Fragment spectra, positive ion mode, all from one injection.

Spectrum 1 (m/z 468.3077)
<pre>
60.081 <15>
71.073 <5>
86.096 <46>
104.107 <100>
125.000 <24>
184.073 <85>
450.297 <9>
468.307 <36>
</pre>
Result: lysophosphatidylcholine; LPC 14:0; C22H46NO7P; [M+H]+. It comes off at 417 s.
Fragment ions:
- 60.081: C3H10N+
- 86.096: C5H12N+
- 104.107: C5H14NO+
- 125.000: C2H6O4P+
- 184.073: C5H15NO4P+
- 450.297: C22H45NO6P+ (H2O lost)
- 468.307: C22H47NO7P+ (precursor)

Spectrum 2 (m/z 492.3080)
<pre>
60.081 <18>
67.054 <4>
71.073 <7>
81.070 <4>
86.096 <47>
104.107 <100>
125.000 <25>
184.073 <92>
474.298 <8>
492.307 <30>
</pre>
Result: Fragments are those of a lysophosphatidylcholine. Mass fits LPC 16:2, C24H46NO7P, as [M+H]+. It comes off at 407 s.
Fragment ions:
- 60.081: C3H10N+
- 67.054: C5H7+
- 81.070: C6H9+
- 86.096: C5H12N+
- 104.107: C5H14NO+
- 125.000: C2H6O4P+
- 184.073: C5H15NO4P+
- 474.298: C24H45NO6P+ (H2O lost)
- 492.307: C24H47NO7P+ (precursor)

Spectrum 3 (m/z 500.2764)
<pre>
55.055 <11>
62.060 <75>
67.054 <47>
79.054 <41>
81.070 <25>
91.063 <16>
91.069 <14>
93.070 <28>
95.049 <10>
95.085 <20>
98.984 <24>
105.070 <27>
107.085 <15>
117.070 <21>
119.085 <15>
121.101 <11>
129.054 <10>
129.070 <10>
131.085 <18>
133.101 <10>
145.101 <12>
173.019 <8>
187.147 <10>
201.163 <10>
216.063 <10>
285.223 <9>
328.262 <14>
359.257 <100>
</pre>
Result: LPE 20:5, C25H42NO7P, [M+H]+; lysophosphatidylethanolamine by its class-specific fragments. It comes off at 418 s.
Fragment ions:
- 55.055: C4H7+
- 62.060: C2H8NO+
- 67.054: C5H7+
- 79.054: C6H7+
- 81.070: C6H9+
- 93.070: C7H9+
- 95.049: C6H7O+
- 95.085: C7H11+
- 98.984: H4O4P+
- 105.070: C8H9+
- 107.085: C8H11+
- 117.070: C9H9+
- 119.085: C9H11+
- 121.101: C9H13+
- 129.054: C6H9O3+
- 129.070: C10H9+
- 131.085: C10H11+
- 133.101: C10H13+
- 145.101: C11H13+
- 187.147: C14H19+
- 201.163: C15H21+
- 216.063: C5H15NO6P+
- 328.262: C22H34NO+ (C3H9O6P lost)
- 359.257: C23H35O3+ (C2H8NO4P lost)

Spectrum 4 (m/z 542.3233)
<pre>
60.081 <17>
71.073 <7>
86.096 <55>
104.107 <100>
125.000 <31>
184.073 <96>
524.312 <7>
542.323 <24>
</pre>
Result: Lipid: LPC 20:5 (C28H48NO7P, [M+H]+). It comes off at 419 s.
Fragment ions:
- 60.081: C3H10N+
- 86.096: C5H12N+
- 104.107: C5H14NO+
- 125.000: C2H6O4P+
- 184.073: C5H15NO4P+
- 524.312: C28H47NO6P+ (H2O lost)
- 542.323: C28H49NO7P+ (precursor)

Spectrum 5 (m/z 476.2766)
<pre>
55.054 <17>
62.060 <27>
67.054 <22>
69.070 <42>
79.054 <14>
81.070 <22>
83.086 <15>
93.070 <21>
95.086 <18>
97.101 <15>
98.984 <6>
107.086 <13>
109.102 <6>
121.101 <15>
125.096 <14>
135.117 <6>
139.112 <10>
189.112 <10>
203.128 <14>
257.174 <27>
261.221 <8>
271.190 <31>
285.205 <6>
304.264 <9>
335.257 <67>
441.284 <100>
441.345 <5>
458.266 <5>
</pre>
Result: Level 3: LPE 18:3 | C23H42NO7P | [M+H]+. It comes off at 419 s.
Fragment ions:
- 55.054: C4H7+
- 62.060: C2H8NO+
- 67.054: C5H7+
- 69.070: C5H9+
- 79.054: C6H7+
- 81.070: C6H9+
- 83.086: C6H11+
- 93.070: C7H9+
- 95.086: C7H11+
- 97.101: C7H13+
- 98.984: H4O4P+
- 107.086: C8H11+
- 109.102: C8H13+
- 121.101: C9H13+
- 125.096: C8H13O+
- 135.117: C10H15+
- 139.112: C9H15O+
- 189.112: C9H17O4+
- 203.128: C10H19O4+
- 257.174: C14H25O4+
- 261.221: C18H29O+
- 271.190: C15H27O4+
- 285.205: C16H29O4+ (C7H14NO3P lost)
- 304.264: C20H34NO+ (C3H9O6P lost)
- 335.257: C21H35O3+ (C2H8NO4P lost)
- 458.266: C23H41NO6P+ (H2O lost)

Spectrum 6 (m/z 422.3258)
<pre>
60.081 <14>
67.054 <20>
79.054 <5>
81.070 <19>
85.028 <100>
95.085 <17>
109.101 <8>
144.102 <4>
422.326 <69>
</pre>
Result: Ion formula C25H44NO4+; adduct and structure open. It comes off at 405 s.
Fragment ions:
- 60.081: C3H10N+
- 67.054: C5H7+
- 79.054: C6H7+
- 81.070: C6H9+
- 85.028: C4H5O2+
- 95.085: C7H11+
- 109.101: C8H13+
- 144.102: C7H14NO2+
- 422.326: C25H44NO4+ (precursor)

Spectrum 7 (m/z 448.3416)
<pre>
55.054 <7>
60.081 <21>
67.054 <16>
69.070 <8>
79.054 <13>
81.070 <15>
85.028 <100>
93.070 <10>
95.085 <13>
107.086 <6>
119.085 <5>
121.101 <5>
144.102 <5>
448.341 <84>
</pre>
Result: Lipid CAR 20:4 (C27H45NO4, [M+H]+), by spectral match. It comes off at 419 s.
Fragment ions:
- 55.054: C4H7+
- 60.081: C3H10N+
- 67.054: C5H7+
- 69.070: C5H9+
- 79.054: C6H7+
- 81.070: C6H9+
- 85.028: C4H5O2+
- 93.070: C7H9+
- 95.085: C7H11+
- 107.086: C8H11+
- 119.085: C9H11+
- 121.101: C9H13+
- 144.102: C7H14NO2+
- 448.341: C27H46NO4+ (precursor)

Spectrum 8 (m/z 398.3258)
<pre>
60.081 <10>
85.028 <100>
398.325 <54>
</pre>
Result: Fragments are those of a acylcarnitine. Mass fits CAR 16:1, C23H43NO4, as [M+H]+. It comes off at 412 s.
Fragment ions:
- 60.081: C3H10N+
- 85.028: C4H5O2+
- 398.325: C23H44NO4+ (precursor)

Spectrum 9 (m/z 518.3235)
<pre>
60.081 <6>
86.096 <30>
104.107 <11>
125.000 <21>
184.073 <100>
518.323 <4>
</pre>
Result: lysophosphatidylcholine; LPC 18:3; C26H48NO7P; [M+H]+. It comes off at 418 s.
Fragment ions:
- 60.081: C3H10N+
- 86.096: C5H12N+
- 104.107: C5H14NO+
- 125.000: C2H6O4P+
- 184.073: C5H15NO4P+
- 518.323: C26H49NO7P+ (precursor)

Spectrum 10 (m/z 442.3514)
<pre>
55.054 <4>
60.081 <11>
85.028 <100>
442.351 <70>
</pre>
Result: Lipid: CAR 18:1;O (C25H47NO5, [M+H]+). It comes off at 413 s.
Fragment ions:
- 55.054: C4H7+
- 60.081: C3H10N+
- 85.028: C4H5O2+
- 442.351: C25H48NO5+ (precursor)

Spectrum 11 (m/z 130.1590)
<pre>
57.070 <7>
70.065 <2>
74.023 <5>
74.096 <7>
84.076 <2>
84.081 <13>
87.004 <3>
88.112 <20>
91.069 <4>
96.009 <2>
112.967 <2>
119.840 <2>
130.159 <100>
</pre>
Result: Ion formula C8H20N+; adduct and structure open. May be an in-source fragment. It comes off at 410 s.
Fragment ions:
- 57.070: C4H9+ (C4H11N lost)
- 74.096: C4H12N+ (C4H8 lost)
- 88.112: C5H14N+ (C3H6 lost)
- 130.159: C8H20N+ (precursor)

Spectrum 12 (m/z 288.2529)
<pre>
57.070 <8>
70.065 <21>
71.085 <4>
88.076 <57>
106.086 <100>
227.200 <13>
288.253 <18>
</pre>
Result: Lauryl diethanolamide, C16H33NO3, [M+H]+, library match (level 2). SMILES CCCCCCCCCCCC(=O)N(CCO)CCO Branching and double-bond position are not determined by this spectrum. It comes off at 412 s.
Fragment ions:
- 57.070: C4H9+
- 70.065: C4H8N+
- 71.085: C5H11+
- 88.076: C4H10NO+
- 106.086: C4H12NO2+ (C12H22O lost)
- 227.200: C14H27O2+ (C2H7NO lost)
- 288.253: C16H34NO3+ (precursor)

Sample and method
Organism or sample type: Mus musculus
Instrument: Q Exactive
Extract: 70% methanol
Material: blood serum
Genotype: wild type
Dataset: BAAT knockout mouse metabolome
